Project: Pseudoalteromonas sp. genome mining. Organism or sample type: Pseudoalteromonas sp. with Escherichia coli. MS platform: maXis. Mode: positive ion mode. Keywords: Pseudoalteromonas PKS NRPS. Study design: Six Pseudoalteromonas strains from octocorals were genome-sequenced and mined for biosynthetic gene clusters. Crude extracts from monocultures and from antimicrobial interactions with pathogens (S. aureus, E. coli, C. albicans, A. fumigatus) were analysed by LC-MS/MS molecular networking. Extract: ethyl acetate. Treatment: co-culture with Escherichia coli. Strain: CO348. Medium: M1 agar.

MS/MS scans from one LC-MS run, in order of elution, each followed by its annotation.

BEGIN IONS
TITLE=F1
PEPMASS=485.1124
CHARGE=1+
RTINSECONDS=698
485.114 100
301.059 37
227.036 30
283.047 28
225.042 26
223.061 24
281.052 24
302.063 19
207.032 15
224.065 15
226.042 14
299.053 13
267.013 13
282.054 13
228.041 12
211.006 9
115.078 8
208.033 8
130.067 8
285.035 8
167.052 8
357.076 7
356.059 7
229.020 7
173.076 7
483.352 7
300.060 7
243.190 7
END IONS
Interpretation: Ion formula C23H21F3N2NaO3S+; adduct and structure open. Another ion of the same compound would help confirm this. Estimated probability 0.90.
Annotated peaks: 208.033 C9H6F3NNa+; 224.065 C10H10F3NNa+; 485.114 precursor

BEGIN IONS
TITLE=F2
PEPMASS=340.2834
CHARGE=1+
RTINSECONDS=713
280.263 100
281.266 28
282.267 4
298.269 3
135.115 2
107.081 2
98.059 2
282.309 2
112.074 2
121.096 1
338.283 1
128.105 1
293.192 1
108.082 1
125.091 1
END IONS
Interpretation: Ion formula C20H38NO3+; adduct and structure open. Estimated probability 1.00.
Annotated peaks: 280.263 C18H34NO+

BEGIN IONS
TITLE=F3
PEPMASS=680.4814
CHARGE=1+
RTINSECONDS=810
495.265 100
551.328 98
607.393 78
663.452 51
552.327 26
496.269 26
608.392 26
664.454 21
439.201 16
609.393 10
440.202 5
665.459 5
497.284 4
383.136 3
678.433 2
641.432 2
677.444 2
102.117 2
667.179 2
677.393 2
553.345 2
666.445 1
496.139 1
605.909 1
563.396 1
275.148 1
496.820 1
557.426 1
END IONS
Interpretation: Ion formula C42H67NO4P+; adduct and structure open. Estimated probability 0.94.
Annotated peaks: 439.201 C26H32O4P+; 495.265 C30H40O4P+; 497.284 C30H42O4P+; 551.328 C34H48O4P+; 552.327 C33H47NO4P+; 607.393 C38H56O4P+; 608.392 C37H55NO4P+; 663.452 C42H64O4P+

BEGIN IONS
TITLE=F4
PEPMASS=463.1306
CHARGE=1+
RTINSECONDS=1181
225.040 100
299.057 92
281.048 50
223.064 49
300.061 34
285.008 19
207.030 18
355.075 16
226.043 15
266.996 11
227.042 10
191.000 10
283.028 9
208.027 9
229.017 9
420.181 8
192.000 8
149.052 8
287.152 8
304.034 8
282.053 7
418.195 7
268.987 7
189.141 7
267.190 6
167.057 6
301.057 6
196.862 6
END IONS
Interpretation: Ion formula C23H22F3N2O3S+; adduct and structure open. Estimated probability 0.92.
Annotated peaks: 191.000 C4H6F3O3S+
